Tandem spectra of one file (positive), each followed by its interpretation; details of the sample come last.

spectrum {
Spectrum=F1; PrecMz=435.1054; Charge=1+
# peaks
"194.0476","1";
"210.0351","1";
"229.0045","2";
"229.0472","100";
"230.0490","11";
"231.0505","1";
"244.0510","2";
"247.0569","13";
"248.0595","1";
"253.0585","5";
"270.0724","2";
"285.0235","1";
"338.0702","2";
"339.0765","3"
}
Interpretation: Composition C22H20NaO8+; not identified further. (p = 0.99). It comes off at 4.2 min.
Annotated peaks: 247.0569 C11H12NaO5+

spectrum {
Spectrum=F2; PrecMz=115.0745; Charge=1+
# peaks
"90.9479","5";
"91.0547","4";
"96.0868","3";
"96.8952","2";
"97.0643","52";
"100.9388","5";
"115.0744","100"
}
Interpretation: Ion C6H11O2+, likely [M+H]+ of C6H10O2; structure open. (p = 0.95). It comes off at 1.5 min.
Structure candidates for C6H10O2 [M+H]+, most likely first: Caprolactone, O=C1CCCCCO1 (0.31); 5-Hexanolide, CC1CCCC(=O)O1 (0.04); Hexane-2,5-dione, CC(=O)CCC(C)=O (0.04); Gamma-Caprolactone, CCC1CCC(=O)O1 (0.03); none of these (0.58)
Annotated peaks: 115.0744 precursor; 97.0643 C6H9O+

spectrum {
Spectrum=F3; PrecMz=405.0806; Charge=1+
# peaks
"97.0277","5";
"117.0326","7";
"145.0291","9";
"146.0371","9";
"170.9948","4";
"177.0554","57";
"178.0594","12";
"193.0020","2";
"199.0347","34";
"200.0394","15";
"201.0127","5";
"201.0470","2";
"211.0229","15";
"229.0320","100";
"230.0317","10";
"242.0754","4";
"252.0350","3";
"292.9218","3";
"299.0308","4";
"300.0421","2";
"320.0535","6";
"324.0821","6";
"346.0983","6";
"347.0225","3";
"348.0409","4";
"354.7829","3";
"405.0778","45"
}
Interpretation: Composition C17H18NaO10+; not identified further. (p = 1.00). It comes off at 3.1 min.
Annotated peaks: 405.0778 precursor; 211.0229 C9H7O6+; 199.0347 C10H8NaO3+; 177.0554 C10H9O3+; 145.0291 C9H5O2+; 117.0326 C8H5O+; 97.0277 C5H5O2+

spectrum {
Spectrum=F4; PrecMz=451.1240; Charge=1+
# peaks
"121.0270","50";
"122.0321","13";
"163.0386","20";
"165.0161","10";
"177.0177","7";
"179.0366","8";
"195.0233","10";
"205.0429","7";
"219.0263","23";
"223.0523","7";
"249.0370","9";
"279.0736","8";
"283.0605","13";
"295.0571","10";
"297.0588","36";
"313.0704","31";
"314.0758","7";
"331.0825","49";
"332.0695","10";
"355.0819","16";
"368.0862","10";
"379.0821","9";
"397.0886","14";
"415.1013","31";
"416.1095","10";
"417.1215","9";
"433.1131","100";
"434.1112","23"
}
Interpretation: Ion C21H23O11+, likely [M+H]+ of C21H22O11; structure open. (p = 0.97). It comes off at 1.9 min.
Structure candidates for C21H22O11 [M+H]+, most likely first: 6C-glucosyl-2-hydroxynaringenin, O=C(CC(=O)c1c(O)cc(O)c(C2OC(CO)C(O)C(O)C2O)c1O)c1ccc(O)cc1 (0.41); O=C1CC(O)(c2ccc(O)cc2)Oc2c1c(O)cc(O)c2C1OC(CO)C(O)C(O)C1O (0.08); none of these (0.51)
Annotated peaks: 433.1131 C21H21O10+; 415.1013 C21H19O9+; 397.0886 C21H17O8+; 379.0821 C21H15O7+; 355.0819 C19H15O7+; 331.0825 C17H15O7+; 313.0704 C17H13O6+; 297.0588 C13H13O8+; 283.0605 C16H11O5+; 249.0370 C12H9O6+; 219.0263 C11H7O5+; 177.0177 C9H5O4+; 163.0386 C9H7O3+; 121.0270 C7H5O2+

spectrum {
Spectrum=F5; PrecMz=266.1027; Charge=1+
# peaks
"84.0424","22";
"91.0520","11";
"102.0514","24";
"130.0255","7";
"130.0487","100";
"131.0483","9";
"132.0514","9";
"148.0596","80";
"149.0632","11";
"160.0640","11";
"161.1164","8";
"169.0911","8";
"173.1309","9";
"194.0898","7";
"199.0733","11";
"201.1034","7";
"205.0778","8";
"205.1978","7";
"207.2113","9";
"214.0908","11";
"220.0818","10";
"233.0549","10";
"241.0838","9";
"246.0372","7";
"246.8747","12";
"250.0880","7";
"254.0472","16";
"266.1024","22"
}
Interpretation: Ion C13H16NO5+, likely [M+H]+ of C13H15NO5; structure open. Likely class: Carboxylic acids and derivatives. (p = 0.98). It comes off at 1.9 min.
Structure candidates for C13H15NO5 [M+H]+, most likely first: N-Phenylacetylglutamic acid, O=C(O)CCC(NC(=O)Cc1ccccc1)C(=O)O (0.35); none of these (0.65)
Annotated peaks: 266.1024 precursor; 148.0596 C5H10NO4+; 131.0483 C9H7O+; 130.0487 C5H8NO3+

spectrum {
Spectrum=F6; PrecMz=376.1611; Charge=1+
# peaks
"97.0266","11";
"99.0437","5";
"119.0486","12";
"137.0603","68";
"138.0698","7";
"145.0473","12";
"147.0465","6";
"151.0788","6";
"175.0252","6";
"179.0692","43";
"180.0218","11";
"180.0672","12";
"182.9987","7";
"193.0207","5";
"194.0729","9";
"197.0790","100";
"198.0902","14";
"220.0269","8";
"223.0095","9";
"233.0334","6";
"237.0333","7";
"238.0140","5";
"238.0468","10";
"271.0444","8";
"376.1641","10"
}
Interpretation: Composition C16H26NO9+; not identified further. (p = 0.92). It comes off at 2.0 min.
Annotated peaks: 223.0095 C6H7O9+; 198.0902 C13H12NO+; 197.0790 C10H13O4+; 179.0692 C10H11O3+; 137.0603 C8H9O2+; 119.0486 C8H7O+; 99.0437 C5H7O2+

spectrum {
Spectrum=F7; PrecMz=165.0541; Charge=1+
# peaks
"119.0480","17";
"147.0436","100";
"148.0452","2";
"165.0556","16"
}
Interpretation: Composition C9H9O3+; not identified further. Likely class: Cinnamic acids and derivatives. (p = 1.00). It comes off at 2.9 min.
Annotated peaks: 165.0556 precursor; 147.0436 C9H7O2+; 119.0480 C8H7O+

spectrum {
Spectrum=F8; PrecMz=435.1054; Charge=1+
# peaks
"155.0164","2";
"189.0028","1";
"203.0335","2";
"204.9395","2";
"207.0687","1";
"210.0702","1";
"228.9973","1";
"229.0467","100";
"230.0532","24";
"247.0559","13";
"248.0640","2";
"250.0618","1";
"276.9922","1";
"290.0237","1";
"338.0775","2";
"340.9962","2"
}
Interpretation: Composition C22H20NaO8+; not identified further. (p = 0.99). It comes off at 4.2 min.
Annotated peaks: 247.0559 C11H12NaO5+; 229.0467 C11H10NaO4+

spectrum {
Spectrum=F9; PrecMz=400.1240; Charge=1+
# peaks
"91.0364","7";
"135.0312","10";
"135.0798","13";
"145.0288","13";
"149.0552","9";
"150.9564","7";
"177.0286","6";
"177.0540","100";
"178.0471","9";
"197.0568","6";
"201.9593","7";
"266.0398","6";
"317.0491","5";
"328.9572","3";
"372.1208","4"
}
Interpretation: Ion C17H22NO10+, likely [M+NH4]+ of C17H18O10; structure open. Another ion of the same compound would help confirm this. (p = 0.92). It comes off at 3.1 min.
Annotated peaks: 317.0491 C12H13O10+; 177.0540 C10H9O3+; 145.0288 C9H5O2+; 135.0798 C9H11O+

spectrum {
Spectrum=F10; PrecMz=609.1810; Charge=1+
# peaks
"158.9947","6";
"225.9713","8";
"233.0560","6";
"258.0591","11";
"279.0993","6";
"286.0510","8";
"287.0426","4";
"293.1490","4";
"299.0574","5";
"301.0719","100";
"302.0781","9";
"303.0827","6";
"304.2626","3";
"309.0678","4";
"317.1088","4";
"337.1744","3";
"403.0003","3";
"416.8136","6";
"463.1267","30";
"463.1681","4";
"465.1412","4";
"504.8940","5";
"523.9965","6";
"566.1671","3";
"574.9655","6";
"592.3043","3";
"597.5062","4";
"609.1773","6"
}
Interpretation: Composition C28H33O15+; not identified further. Likely class: Flavonoids. (p = 1.00). It comes off at 2.8 min.
Structure candidates, most likely first: Diosmin, COc1ccc(-c2cc(=O)c3c(O)cc(OC4OC(COC5OC(C)C(O)C(O)C5O)C(O)C(O)C4O)cc3o2)cc1O as [M+H]+ (0.10); COc1cc(-c2[o+]c3cc(O)cc(O)c3cc2OC2OC(COC3OC(C)C(O)C(O)C3O)C(O)C(O)C2O)ccc1O as [M]+ (0.03); none of these (0.87)
Annotated peaks: 609.1773 precursor; 465.1412 C22H25O11+; 317.1088 C10H21O11+; 301.0719 C16H13O6+; 279.0993 C18H15O3+

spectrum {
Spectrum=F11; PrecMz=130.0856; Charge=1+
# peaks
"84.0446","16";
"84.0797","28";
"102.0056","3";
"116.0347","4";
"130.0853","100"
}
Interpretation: Ion C6H12NO2+, likely [M+H]+ of C6H11NO2; structure open. Likely class: Carboxylic acids and derivatives. (p = 0.98). It comes off at 0.3 min.
Structure candidates for C6H11NO2 [M+H]+, most likely first: cycloleucine, NC1(C(=O)O)CCCC1 (0.34); 4,4-dimethylazetidine-2-carboxylic acid, CC1(C)CC(C(=O)O)N1 (0.05); none of these (0.61)
Annotated peaks: 130.0853 precursor; 84.0797 C5H10N+; 84.0446 C4H6NO+

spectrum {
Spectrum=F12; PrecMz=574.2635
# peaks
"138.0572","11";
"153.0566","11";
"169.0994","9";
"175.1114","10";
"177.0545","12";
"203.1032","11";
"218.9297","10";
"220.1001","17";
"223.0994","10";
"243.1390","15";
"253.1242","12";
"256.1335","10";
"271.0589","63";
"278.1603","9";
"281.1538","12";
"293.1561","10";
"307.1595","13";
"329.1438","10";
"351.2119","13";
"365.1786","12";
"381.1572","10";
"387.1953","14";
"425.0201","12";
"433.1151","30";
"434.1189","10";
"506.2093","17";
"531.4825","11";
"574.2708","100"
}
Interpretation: No annotation. It comes off at 2.7 min.

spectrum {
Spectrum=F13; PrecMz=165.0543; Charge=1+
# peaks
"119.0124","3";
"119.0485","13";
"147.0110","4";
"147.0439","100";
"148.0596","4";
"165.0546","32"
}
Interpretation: Composition C9H9O3+; not identified further. (p = 1.00). It comes off at 2.9 min.
Annotated peaks: 165.0546 precursor; 147.0439 C9H7O2+; 119.0485 C8H7O+

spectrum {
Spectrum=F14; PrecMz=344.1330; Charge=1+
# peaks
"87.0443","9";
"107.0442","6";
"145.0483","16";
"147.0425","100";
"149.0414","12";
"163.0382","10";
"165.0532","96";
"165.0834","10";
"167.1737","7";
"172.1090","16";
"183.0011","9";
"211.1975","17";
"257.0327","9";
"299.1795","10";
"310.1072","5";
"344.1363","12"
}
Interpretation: Ion C15H22NO8+, likely [M+NH4]+ of C15H18O8; structure open. Likely class: Organooxygen compounds. (p = 0.93). It comes off at 1.5 min.
Structure candidates for C15H18O8 [M+NH4]+, most likely first: O=C(O)C=Cc1ccc(OC2OC(CO)C(O)C(O)C2O)cc1 (0.30); Coumaroyl Hexoside, O=C(C=Cc1ccc(O)cc1)OC1OC(CO)C(O)C(O)C1O (0.08); O=C(O)C=Cc1ccccc1OC1OC(CO)C(O)C(O)C1O (0.05); none of these (0.57)
Annotated peaks: 344.1363 precursor; 165.0532 C9H9O3+; 163.0382 C9H7O3+; 147.0425 C9H7O2+; 145.0483 C6H9O4+; 87.0443 C4H7O2+

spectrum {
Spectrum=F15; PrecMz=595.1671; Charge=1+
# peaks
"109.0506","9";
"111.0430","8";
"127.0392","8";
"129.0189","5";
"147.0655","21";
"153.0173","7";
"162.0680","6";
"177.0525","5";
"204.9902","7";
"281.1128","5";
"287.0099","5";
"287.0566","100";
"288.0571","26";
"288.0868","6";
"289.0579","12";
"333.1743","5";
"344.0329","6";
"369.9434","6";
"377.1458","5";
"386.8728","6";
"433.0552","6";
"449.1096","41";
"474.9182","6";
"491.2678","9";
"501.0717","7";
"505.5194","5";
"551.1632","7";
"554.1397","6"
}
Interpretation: Composition C27H31O15+; not identified further. Likely class: Flavonoids. (p = 1.00). It comes off at 2.6 min.
Annotated peaks: 449.1096 C21H21O11+; 377.1458 C16H25O10+; 287.0566 C15H11O6+; 153.0173 C7H5O4+; 147.0655 C6H11O4+; 129.0189 C5H5O4+; 127.0392 C6H7O3+; 111.0430 C6H7O2+; 109.0506 C3H9O4+

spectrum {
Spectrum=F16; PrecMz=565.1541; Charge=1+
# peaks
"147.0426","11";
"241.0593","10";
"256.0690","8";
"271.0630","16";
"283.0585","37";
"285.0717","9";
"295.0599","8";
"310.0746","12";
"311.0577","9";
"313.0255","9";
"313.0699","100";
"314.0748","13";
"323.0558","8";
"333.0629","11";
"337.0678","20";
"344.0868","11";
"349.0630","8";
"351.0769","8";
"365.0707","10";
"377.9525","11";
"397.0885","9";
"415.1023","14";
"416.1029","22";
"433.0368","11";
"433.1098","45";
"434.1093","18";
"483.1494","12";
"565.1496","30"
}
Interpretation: Ion C26H29O14+, likely [M+H]+ of C26H28O14; structure open. (p = 0.99). It comes off at 1.8 min.
Annotated peaks: 565.1496 precursor; 483.1494 C22H27O12+; 433.1098 C21H21O10+; 433.0368 C19H13O12+; 415.1023 C21H19O9+; 397.0885 C21H17O8+; 365.0707 C13H17O12+; 351.0769 C9H19O14+; 349.0630 C9H17O14+; 337.0678 C19H13O6+; 333.0629 C9H17O13+; 323.0558 C18H11O6+; 313.0699 C17H13O6+; 311.0577 C10H15O11+; 295.0599 C17H11O5+; 283.0585 C16H11O5+; 271.0630 C8H15O10+; 147.0426 C9H7O2+

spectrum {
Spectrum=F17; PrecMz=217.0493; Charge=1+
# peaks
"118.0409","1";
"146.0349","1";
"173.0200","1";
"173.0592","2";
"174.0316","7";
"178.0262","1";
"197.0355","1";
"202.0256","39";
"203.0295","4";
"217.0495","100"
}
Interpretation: Composition C12H9O4+; not identified further. Likely class: Coumarins and derivatives. (p = 1.00). It comes off at 4.3 min.
Annotated peaks: 217.0495 precursor; 173.0592 C11H9O2+

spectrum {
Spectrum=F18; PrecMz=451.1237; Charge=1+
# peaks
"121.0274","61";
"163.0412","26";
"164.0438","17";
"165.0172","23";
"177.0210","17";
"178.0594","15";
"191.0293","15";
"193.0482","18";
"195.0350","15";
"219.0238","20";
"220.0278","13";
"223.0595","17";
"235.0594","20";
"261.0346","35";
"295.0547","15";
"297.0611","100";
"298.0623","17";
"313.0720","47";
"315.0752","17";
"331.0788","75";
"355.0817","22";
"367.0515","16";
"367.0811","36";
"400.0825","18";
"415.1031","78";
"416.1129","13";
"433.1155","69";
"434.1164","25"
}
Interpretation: Ion C21H23O11+, likely [M+H]+ of C21H22O11; structure open. (p = 0.98). It comes off at 1.8 min.
Structure candidates for C21H22O11 [M+H]+, most likely first: 6C-glucosyl-2-hydroxynaringenin, O=C(CC(=O)c1c(O)cc(O)c(C2OC(CO)C(O)C(O)C2O)c1O)c1ccc(O)cc1 (0.36); O=C1CC(O)(c2ccc(O)cc2)Oc2c1c(O)cc(O)c2C1OC(CO)C(O)C(O)C1O (0.26); none of these (0.38)
Annotated peaks: 415.1031 C21H19O9+; 367.0811 C20H15O7+; 355.0817 C19H15O7+; 331.0788 C17H15O7+; 313.0720 C17H13O6+; 297.0611 C13H13O8+; 235.0594 C12H11O5+; 223.0595 C11H11O5+; 193.0482 C10H9O4+; 165.0172 C8H5O4+; 121.0274 C7H5O2+

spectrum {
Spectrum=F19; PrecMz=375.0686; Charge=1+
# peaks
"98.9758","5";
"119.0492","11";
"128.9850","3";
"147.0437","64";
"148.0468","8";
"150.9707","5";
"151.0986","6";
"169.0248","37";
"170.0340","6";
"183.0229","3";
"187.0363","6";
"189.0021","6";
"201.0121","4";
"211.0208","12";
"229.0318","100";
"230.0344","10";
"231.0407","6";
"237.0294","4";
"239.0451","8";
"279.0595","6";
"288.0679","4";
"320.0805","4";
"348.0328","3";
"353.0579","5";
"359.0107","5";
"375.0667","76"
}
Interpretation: Ion C16H16NaO9+, likely [M+Na]+ of C16H16O9; structure open. (p = 0.96). It comes off at 2.9 min.
Structure candidates for C16H16O9 [M+Na]+, most likely first: COC(=O)C(CC(=O)O)C(OC(=O)C=Cc1ccc(O)cc1)C(=O)O (in silico) (0.10); COC(=O)CC(C(=O)O)C(OC(=O)C=Cc1ccc(O)cc1)C(=O)O (0.09); none of these (0.81)
Annotated peaks: 375.0667 precursor; 211.0208 C7H8NaO6+; 189.0021 C6H5O7+; 187.0363 C9H8NaO3+; 169.0248 C9H6NaO2+; 147.0437 C9H7O2+; 119.0492 C8H7O+

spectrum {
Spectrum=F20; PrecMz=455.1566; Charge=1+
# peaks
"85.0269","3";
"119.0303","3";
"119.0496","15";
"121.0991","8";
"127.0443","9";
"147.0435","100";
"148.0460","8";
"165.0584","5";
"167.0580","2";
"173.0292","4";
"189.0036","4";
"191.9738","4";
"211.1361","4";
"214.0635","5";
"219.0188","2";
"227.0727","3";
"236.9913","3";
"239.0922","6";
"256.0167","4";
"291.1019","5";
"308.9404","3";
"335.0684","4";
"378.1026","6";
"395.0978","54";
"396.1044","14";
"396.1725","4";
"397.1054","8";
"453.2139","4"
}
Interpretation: Ion C21H27O11+, likely [M+H]+ of C21H26O11; structure open. Likely class: Cinnamic acids and derivatives. (p = 0.93). It comes off at 3.1 min.
Annotated peaks: 395.0978 C18H19O10+; 291.1019 C19H15O3+; 239.0922 C12H15O5+; 189.0036 C6H5O7+; 147.0435 C9H7O2+; 119.0496 C8H7O+

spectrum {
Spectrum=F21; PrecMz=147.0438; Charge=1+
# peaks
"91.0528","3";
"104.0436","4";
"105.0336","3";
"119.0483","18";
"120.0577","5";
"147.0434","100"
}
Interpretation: Composition C9H7O2+; not identified further. (p = 1.00). It comes off at 1.5 min.
Annotated peaks: 147.0434 precursor; 119.0483 C8H7O+; 105.0336 C7H5O+; 91.0528 C7H7+

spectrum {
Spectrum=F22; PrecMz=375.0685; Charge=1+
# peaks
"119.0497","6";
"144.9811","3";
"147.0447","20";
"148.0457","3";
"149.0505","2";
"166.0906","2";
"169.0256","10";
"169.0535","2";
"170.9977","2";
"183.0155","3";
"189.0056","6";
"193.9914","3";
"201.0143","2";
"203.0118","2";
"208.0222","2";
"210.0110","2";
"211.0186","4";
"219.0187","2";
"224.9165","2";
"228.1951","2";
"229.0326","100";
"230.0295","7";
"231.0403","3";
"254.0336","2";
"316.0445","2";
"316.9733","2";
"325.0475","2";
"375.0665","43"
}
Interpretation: Ion C16H16NaO9+, likely [M+Na]+ of C16H16O9; structure open. (p = 0.95). It comes off at 2.9 min.
Structure candidates for C16H16O9 [M+Na]+, most likely first: COC(=O)CC(C(=O)O)C(OC(=O)C=Cc1ccc(O)cc1)C(=O)O (0.17); COC(=O)C(CC(=O)O)C(OC(=O)C=Cc1ccc(O)cc1)C(=O)O (in silico) (0.07); none of these (0.76)
Annotated peaks: 375.0665 precursor; 169.0256 C9H6NaO2+; 147.0447 C9H7O2+; 119.0497 C8H7O+

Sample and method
Source: Citrus medica
MS platform: maXis 4G
Extract: ethanol
Strain: Citron
Material: leaf
Dataset: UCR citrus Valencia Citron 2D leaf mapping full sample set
